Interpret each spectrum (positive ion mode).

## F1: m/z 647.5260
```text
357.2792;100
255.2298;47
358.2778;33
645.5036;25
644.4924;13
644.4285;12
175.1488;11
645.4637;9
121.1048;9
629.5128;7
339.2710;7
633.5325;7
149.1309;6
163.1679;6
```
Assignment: Unknown. Observed at 712 s.

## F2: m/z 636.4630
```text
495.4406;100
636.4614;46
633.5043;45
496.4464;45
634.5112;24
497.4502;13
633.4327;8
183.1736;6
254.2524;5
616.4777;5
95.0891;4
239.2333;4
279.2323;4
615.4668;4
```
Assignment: The ion is C33H67NO8P+. Observed at 718 s.
Annotated peaks: 183.1736: C12H23O+; 495.4406: C31H59O4+ (loss of C2H8NO4P); 636.4614: precursor

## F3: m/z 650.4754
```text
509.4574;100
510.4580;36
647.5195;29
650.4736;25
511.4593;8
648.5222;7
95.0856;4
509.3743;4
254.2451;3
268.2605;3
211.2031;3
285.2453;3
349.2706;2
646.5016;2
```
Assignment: Fragments are those of a phosphatidylethanolamine. Mass fits PE 29:0, C34H68NO8P, as [M+H]+. Observed at 738 s.
Annotated peaks: 509.4574: C32H61O4+ (loss of C2H8NO4P); 650.4736: precursor

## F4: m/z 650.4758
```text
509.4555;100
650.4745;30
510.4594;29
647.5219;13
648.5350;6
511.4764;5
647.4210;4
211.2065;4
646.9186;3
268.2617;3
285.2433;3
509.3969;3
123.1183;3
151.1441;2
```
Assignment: Lipid: PE 29:0 (C34H68NO8P, [M+H]+). Observed at 739 s.
Annotated peaks: 509.4555: C32H61O4+ (loss of C2H8NO4P); 650.4745: precursor

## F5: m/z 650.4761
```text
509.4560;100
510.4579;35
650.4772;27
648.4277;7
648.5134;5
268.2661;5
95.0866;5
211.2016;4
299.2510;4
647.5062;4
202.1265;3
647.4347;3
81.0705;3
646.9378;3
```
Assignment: Lipid: PE 29:0 (C34H68NO8P, [M+H]+). Observed at 741 s.
Annotated peaks: 509.4560: C32H61O4+ (loss of C2H8NO4P); 650.4772: precursor

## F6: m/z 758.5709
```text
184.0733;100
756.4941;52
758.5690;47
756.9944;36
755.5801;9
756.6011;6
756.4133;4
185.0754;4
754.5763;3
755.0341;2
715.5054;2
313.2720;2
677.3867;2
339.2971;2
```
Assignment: phosphatidylcholine; PC 34:2; C42H80NO8P; [M+H]+. Observed at 745 s.
Annotated peaks: 184.0733: C5H15NO4P+; 758.5690: precursor

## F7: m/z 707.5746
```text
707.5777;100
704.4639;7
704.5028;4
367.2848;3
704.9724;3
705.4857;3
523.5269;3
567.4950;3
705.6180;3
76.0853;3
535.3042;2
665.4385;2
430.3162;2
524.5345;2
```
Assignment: Unknown. Observed at 772 s.

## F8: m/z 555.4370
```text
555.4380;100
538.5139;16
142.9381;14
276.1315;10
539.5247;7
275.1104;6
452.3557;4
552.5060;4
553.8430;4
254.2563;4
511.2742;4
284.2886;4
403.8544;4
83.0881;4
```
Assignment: Unknown. Observed at 788 s.

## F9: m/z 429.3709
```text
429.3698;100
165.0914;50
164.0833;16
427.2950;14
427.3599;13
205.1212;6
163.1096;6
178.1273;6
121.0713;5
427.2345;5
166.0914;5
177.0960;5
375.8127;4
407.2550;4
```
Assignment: The ion is C29H49O2+. Observed at 817 s.
Annotated peaks: 164.0833: C10H12O2+•; 165.0914: C10H13O2+; 205.1212: C13H17O2+; 429.3698: precursor

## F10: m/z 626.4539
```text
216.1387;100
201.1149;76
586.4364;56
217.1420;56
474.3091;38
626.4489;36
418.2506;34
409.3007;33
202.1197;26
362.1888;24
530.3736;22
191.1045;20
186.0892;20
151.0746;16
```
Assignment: Not annotated. Observed at 827 s.

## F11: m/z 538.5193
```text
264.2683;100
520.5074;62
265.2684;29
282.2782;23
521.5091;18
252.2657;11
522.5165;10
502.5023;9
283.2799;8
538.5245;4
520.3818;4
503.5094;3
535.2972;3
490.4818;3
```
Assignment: Fragments are those of a ceramide. Mass fits Cer 18:1;O2/16:0, C34H67NO3, as [M+H]+. Observed at 831 s.
Annotated peaks: 264.2683: C18H34N+; 282.2782: C18H36NO+; 520.5074: C34H66NO2+ (loss of H2O); 538.5245: precursor

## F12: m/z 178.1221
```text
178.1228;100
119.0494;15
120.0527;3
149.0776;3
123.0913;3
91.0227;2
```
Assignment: The ion is C11H16NO+. Observed at 876 s.
Annotated peaks: 119.0494: C8H7O+ (loss of C3H9N); 178.1228: precursor

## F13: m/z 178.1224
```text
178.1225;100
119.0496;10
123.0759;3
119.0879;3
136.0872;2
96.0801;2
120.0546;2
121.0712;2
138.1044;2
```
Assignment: Likely formula C11H15NO ([M+H]+, ion C11H16NO+). Observed at 878 s.
Annotated peaks: 96.0801: C6H10N+ (loss of C5H6O); 119.0496: C8H7O+ (loss of C3H9N); 136.0872: C9H12O+•; 178.1225: precursor

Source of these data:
Organism or sample type: Mus musculus
Acquired on: maXis
Study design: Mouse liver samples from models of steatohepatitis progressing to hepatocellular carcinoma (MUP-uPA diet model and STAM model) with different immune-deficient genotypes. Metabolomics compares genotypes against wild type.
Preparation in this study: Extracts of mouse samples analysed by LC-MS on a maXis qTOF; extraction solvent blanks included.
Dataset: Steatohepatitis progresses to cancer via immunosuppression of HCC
